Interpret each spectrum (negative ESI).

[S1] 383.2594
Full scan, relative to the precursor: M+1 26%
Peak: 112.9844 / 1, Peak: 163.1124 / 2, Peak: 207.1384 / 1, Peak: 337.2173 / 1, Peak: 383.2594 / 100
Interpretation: C25H35O3-; most likely C25H36O3 as [M-H]-. No structure assigned. Class: Benzene and substituted derivatives. Observed at 1728 s. Collision energy 21.5.
Peak assignments: 383.2594 = precursor | 337.2173 = C23H29O2- | 207.1384 = C13H19O2- | 163.1124 = C11H15O-
Chance of each structure for C25H36O3 [M-H]-: CCOCc1cc(Cc2cc(C)cc(C(C)(C)C)c2O)c(O)c(C(C)(C)C)c1 (in silico) (6%) | CCOCc1cc(C(C)(C)C)cc(Cc2cc(C(C)(C)C)cc(C)c2O)c1O (in silico) (5%) | CCOC(c1cc(C)cc(C(C)(C)C)c1O)c1cc(C)cc(C(C)(C)C)c1O (4%) | something else (85%)

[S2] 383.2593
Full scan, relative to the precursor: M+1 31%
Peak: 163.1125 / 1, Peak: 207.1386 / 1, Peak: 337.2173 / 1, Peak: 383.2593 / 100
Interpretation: C25H35O3-; most likely C25H36O3 as [M-H]-. No structure assigned. Class: Benzene and substituted derivatives. Observed at 1774 s. Collision energy 21.5.
Peak assignments: 383.2593 = precursor | 337.2173 = C23H29O2- | 207.1386 = C13H19O2- | 163.1125 = C11H15O-

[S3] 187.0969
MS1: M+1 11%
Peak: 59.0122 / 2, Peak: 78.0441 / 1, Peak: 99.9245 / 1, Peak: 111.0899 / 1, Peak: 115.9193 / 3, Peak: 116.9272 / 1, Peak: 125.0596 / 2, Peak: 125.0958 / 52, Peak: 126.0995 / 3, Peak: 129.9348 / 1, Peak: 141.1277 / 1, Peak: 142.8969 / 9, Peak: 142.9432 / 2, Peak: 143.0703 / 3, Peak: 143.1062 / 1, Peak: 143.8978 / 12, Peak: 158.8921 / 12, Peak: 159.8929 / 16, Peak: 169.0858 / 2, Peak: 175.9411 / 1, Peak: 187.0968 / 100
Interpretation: No confident match or formula. Observed at 1816 s. Collision energy 21.5.

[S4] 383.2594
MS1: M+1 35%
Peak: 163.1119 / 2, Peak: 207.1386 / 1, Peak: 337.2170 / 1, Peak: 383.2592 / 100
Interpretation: C25H35O3-; most likely C25H36O3 as [M-H]-. No structure assigned. Class: Benzene and substituted derivatives. Observed at 1853 s. Collision energy 21.5.
Peak assignments: 383.2592 = precursor | 337.2170 = C23H29O2- | 207.1386 = C13H19O2- | 163.1119 = C11H15O-

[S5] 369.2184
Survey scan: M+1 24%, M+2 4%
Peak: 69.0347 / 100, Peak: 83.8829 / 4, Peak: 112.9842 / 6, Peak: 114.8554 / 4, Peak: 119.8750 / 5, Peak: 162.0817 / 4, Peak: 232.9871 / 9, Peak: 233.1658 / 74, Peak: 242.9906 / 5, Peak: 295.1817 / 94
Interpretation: Formula only (level 4): ion C22H29N2O3-; adduct uncertain. Observed at 1688 s. Collision energy 21.5.
Peak assignments: 295.1817 = C19H23N2O- | 233.1658 = C14H21N2O- | 69.0347 = C4H5O-

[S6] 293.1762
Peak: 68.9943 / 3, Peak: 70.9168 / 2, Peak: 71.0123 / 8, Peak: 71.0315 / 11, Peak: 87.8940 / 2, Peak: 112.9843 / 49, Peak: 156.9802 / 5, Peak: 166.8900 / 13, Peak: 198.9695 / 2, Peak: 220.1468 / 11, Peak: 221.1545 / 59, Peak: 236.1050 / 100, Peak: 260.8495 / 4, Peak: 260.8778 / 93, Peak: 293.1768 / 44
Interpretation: C17H25O4-; most likely C17H26O4 as [M-H]-. No structure assigned. Observed at 1659 s. Collision energy 21.5.
Peak assignments: 293.1768 = precursor | 236.1050 = C13H16O4-• | 221.1545 = C14H21O2- | 220.1468 = C14H20O2-•

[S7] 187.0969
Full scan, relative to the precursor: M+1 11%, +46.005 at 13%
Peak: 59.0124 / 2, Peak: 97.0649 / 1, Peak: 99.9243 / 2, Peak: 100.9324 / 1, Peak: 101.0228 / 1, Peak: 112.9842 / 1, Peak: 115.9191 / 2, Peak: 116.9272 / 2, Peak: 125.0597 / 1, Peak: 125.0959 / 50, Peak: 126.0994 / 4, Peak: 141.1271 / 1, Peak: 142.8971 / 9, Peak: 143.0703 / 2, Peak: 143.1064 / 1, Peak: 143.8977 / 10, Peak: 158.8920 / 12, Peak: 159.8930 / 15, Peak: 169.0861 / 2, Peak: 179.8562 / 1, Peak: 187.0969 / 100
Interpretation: Not annotated. Observed at 1805 s. Collision energy 21.5.

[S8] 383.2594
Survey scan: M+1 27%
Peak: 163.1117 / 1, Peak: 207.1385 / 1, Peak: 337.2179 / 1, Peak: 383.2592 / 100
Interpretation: C25H35O3-; most likely C25H36O3 as [M-H]-. No structure assigned. Class: Benzene and substituted derivatives. Observed at 1717 s. Collision energy 21.5.
Peak assignments: 383.2592 = precursor | 337.2179 = C23H29O2- | 207.1385 = C13H19O2-

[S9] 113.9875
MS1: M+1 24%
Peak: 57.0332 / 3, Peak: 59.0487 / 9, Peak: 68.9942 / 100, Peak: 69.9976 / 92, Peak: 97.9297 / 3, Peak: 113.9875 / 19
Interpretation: Not annotated. Observed at 1849 s. Collision energy 21.5.

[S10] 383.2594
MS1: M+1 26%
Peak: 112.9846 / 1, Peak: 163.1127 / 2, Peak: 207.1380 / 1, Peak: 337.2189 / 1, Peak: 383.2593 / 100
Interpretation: C25H35O3-; most likely C25H36O3 as [M-H]-. No structure assigned. Class: Benzene and substituted derivatives. Observed at 1740 s. Collision energy 21.5.
Peak assignments: 383.2593 = precursor | 207.1380 = C13H19O2- | 163.1127 = C11H15O-
Chance of each structure for C25H36O3 [M-H]-: CCOCc1cc(Cc2cc(C)cc(C(C)(C)C)c2O)c(O)c(C(C)(C)C)c1 (in silico) (6%) | CCOCc1cc(C(C)(C)C)cc(Cc2cc(C(C)(C)C)cc(C)c2O)c1O (in silico) (5%) | CCOC(c1cc(C)cc(C(C)(C)C)c1O)c1cc(C)cc(C(C)(C)C)c1O (4%) | something else (85%)

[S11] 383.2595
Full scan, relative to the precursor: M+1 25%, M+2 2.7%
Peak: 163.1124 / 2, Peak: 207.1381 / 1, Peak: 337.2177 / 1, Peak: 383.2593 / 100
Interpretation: C25H35O3-; most likely C25H36O3 as [M-H]-. No structure assigned. Class: Benzene and substituted derivatives. Observed at 1808 s. Collision energy 21.5.
Peak assignments: 383.2593 = precursor | 337.2177 = C23H29O2- | 207.1381 = C13H19O2- | 163.1124 = C11H15O-

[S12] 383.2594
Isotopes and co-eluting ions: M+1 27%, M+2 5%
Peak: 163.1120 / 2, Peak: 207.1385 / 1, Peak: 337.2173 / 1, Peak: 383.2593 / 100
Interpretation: C25H35O3-; most likely C25H36O3 as [M-H]-. No structure assigned. Class: Benzene and substituted derivatives. Observed at 1785 s. Collision energy 21.5.
Peak assignments: 383.2593 = precursor | 337.2173 = C23H29O2- | 207.1385 = C13H19O2- | 163.1120 = C11H15O-

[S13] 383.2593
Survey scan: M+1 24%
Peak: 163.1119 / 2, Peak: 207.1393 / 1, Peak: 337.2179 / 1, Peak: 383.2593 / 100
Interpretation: C25H35O3-; most likely C25H36O3 as [M-H]-. No structure assigned. Class: Benzene and substituted derivatives. Observed at 1762 s. Collision energy 21.5.
Peak assignments: 383.2593 = precursor | 337.2179 = C23H29O2- | 207.1393 = C13H19O2- | 163.1119 = C11H15O-

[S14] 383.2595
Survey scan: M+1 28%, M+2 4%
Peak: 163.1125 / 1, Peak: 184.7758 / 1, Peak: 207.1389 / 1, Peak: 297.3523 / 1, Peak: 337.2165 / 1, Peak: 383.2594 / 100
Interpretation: Composition C25H35O3-; not identified further. Observed at 1661 s. Collision energy 21.5.
Peak assignments: 383.2594 = precursor | 337.2165 = C23H29O2- | 207.1389 = C13H19O2- | 163.1125 = C11H15O-
Chance of each structure for C25H36O3 [M-H]-: CCOC(c1cc(C)cc(C(C)(C)C)c1O)c1cc(C)cc(C(C)(C)C)c1O (14%) | something else (86%)

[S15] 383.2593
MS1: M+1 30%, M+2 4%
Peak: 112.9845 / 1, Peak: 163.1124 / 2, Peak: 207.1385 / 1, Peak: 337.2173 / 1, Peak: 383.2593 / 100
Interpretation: C25H35O3-; most likely C25H36O3 as [M-H]-. No structure assigned. Class: Benzene and substituted derivatives. Observed at 1706 s. Collision energy 21.5.
Peak assignments: 383.2593 = precursor | 337.2173 = C23H29O2- | 207.1385 = C13H19O2- | 163.1124 = C11H15O-
Chance of each structure for C25H36O3 [M-H]-: CCOCc1cc(Cc2cc(C)cc(C(C)(C)C)c2O)c(O)c(C(C)(C)C)c1 (in silico) (6%) | CCOCc1cc(C(C)(C)C)cc(Cc2cc(C(C)(C)C)cc(C)c2O)c1O (in silico) (5%) | CCOC(c1cc(C)cc(C(C)(C)C)c1O)c1cc(C)cc(C(C)(C)C)c1O (4%) | something else (85%)

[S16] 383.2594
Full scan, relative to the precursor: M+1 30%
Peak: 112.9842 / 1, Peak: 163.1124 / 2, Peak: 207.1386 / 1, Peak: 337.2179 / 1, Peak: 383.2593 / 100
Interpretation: C25H35O3-; most likely C25H36O3 as [M-H]-. No structure assigned. Class: Benzene and substituted derivatives. Observed at 1695 s. Collision energy 21.5.
Peak assignments: 383.2593 = precursor | 337.2179 = C23H29O2- | 207.1386 = C13H19O2- | 163.1124 = C11H15O-
Chance of each structure for C25H36O3 [M-H]-: CCOCc1cc(Cc2cc(C)cc(C(C)(C)C)c2O)c(O)c(C(C)(C)C)c1 (in silico) (6%) | CCOCc1cc(C(C)(C)C)cc(Cc2cc(C(C)(C)C)cc(C)c2O)c1O (in silico) (5%) | CCOC(c1cc(C)cc(C(C)(C)C)c1O)c1cc(C)cc(C(C)(C)C)c1O (4%) | something else (85%)

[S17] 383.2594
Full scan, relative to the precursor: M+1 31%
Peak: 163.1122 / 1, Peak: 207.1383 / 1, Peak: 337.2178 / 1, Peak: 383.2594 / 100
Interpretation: C25H35O3-; most likely C25H36O3 as [M-H]-. No structure assigned. Class: Benzene and substituted derivatives. Observed at 1819 s. Collision energy 21.5.
Peak assignments: 383.2594 = precursor | 337.2178 = C23H29O2- | 207.1383 = C13H19O2- | 163.1122 = C11H15O-

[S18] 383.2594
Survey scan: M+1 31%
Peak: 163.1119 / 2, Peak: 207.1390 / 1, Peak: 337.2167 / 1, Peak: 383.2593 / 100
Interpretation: C25H35O3-; most likely C25H36O3 as [M-H]-. No structure assigned. Class: Benzene and substituted derivatives. Observed at 1842 s. Collision energy 21.5.
Peak assignments: 383.2593 = precursor | 337.2167 = C23H29O2- | 207.1390 = C13H19O2- | 163.1119 = C11H15O-

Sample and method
Organism or sample type: Solanum lycopersicum
MS platform: Thermo Q Exactive Plus Orbitrap
Preparation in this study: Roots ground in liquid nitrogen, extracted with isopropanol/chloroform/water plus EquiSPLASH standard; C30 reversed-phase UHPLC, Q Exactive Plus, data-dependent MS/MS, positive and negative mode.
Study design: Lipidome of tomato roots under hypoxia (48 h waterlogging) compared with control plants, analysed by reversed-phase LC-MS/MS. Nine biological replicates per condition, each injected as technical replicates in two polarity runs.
Method: C30 reversed phase, negative mode
Material: roots
Extract: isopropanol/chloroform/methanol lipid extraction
Treatment: control (no waterlogging)
Strain: Moneymaker
Project: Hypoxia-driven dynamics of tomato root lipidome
